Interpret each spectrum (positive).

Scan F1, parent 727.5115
x=376.2526 y=234
x=375.2495 y=1000 "C21H36NaO4+"
x=372.7453 y=68
x=372.2406 y=149
Assignment: Composition C42H72NaO8+; not identified further. Estimated probability 0.96. tR 8.5 min.

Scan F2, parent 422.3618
x=420.3282 y=142
x=385.3104 y=268
x=362.3065 y=91
x=361.3087 y=703 "C24H41O2+ (loss of C2H7NO)"
x=337.2533 y=73
x=215.1448 y=80
x=207.1732 y=67 "C14H23O+"
x=203.1391 y=78
x=191.1830 y=80
x=189.1636 y=124 "C14H21+"
x=173.1283 y=85
x=161.1340 y=90
x=149.1327 y=64 "C11H17+"
x=137.0584 y=1000 "C8H9O2+"
x=135.1154 y=100 "C10H15+"
x=133.0983 y=70
x=121.1008 y=91 "C9H13+"
x=95.0834 y=63
Assignment: Composition C26H48NO3+; not identified further. Estimated probability 0.93. tR 8.6 min.

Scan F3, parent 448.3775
x=406.3012 y=50
x=388.3272 y=95
x=387.3243 y=653 "C26H43O2+ (loss of C2H7NO)"
x=205.1092 y=40
x=177.0885 y=55
x=163.0756 y=318 "C10H11O2+"
x=151.0808 y=41
x=150.1009 y=40
x=138.0588 y=79
x=137.0585 y=1000 "C8H9O2+"
Assignment: Composition C28H50NO3+; not identified further. Estimated probability 0.96. tR 8.8 min.

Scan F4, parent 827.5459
x=427.2688 y=43
x=426.2716 y=265
x=425.2670 y=1000 "C27H37O4+"
x=422.2578 y=128 "C31H34O+•"
x=367.1872 y=42 "C21H28NaO4+"
x=361.3159 y=52
Assignment: Composition C50H76NaO8+; not identified further. Estimated probability 0.92. tR 8.9 min.

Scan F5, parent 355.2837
x=355.2838 y=127 "C21H39O4+ (precursor)"
x=338.2761 y=96
x=337.2725 y=392 "C21H37O3+ (loss of H2O)"
x=264.2384 y=191
x=263.2362 y=1000 "C18H31O+ (loss of C3H8O3)"
x=246.2296 y=112
x=245.2256 y=468 "C18H29+"
x=165.1636 y=80 "C12H21+"
x=161.1310 y=101 "C12H17+"
x=149.1321 y=79 "C11H17+"
x=137.1314 y=89 "C10H17+"
x=135.1168 y=91 "C10H15+"
x=123.1161 y=139 "C9H15+"
x=121.1001 y=87 "C9H13+"
x=109.1003 y=129 "C8H13+"
x=95.0850 y=174 "C7H11+"
x=83.0853 y=84 "C6H11+"
x=81.0697 y=190 "C6H9+"
Assignment: [M+H]+ of MG 18:2, C21H38O4; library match, given at the level the spectrum supports. Compound class: monoacylglycerol. tR 9.0 min.

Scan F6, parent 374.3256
x=357.2991 y=522 "C21H41O4+ (loss of NH3)"
x=340.2893 y=182
x=339.2884 y=547 "C21H39O3+ (loss of H2O + NH3)"
x=339.2206 y=136
x=283.2654 y=212
x=266.2540 y=128
x=265.2509 y=1000 "C18H33O+"
x=247.2420 y=237
x=163.1482 y=82 "C12H19+"
x=149.1315 y=136 "C11H17+"
x=135.1135 y=178
x=123.1160 y=96 "C9H15+"
x=121.1005 y=222 "C9H13+"
x=112.0274 y=153
x=111.1175 y=126
x=109.1002 y=122 "C8H13+"
x=97.0998 y=127 "C7H13+"
x=95.0840 y=123
Assignment: Lipid MG 18:1 (C21H40O4, [M+NH4]+); chains and positions are not fixed. Estimated probability 0.91. tR 9.7 min.

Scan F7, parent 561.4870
x=561.4861 y=782 "C36H65O4+ (precursor)"
x=543.4733 y=225 "C36H63O3+ (loss of H2O)"
x=281.2450 y=673
x=264.2413 y=271
x=263.2353 y=1000 "C18H31O+"
x=245.2237 y=459
x=179.1426 y=154 "C12H19O+"
x=163.1523 y=162
x=153.1253 y=149
x=149.1333 y=159
x=147.1167 y=158 "C11H15+"
x=139.1478 y=159 "C10H19+"
x=125.1330 y=211
x=121.1012 y=215 "C9H13+"
x=111.1152 y=205
x=97.1008 y=364 "C7H13+"
x=95.0852 y=175 "C7H11+"
x=83.0855 y=333 "C6H11+"
Assignment: Composition C36H65O4+; not identified further. Likely class: Fatty Acyls. Estimated probability 1.00. tR 9.8 min.

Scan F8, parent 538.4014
x=538.4005 y=45 "C31H57NO4P+ (precursor)"
x=398.3846 y=109
x=397.3825 y=312 "C29H49+"
x=161.1318 y=41 "C12H17+"
x=147.1162 y=47 "C11H15+"
x=142.0259 y=1000 "C2H9NO4P+"
Assignment: Ion C31H57NO4P+, likely [M+H]+ of C31H56NO4P; structure open. Likely class: Steroids and steroid derivatives. Estimated probability 0.76. tR 9.9 min.
Structure candidates for C31H56NO4P [M+H]+, most likely first: CCC(CCC(C)C1CCC2C3CC=C4CC(OP(=O)(O)OCCN)CCC4(C)C3CCC12C)C(C)C 0.30; not listed 0.70

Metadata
Organism or sample type: Mus musculus
Acquired on: maXis
Health: autism spectrum disorder model
Study: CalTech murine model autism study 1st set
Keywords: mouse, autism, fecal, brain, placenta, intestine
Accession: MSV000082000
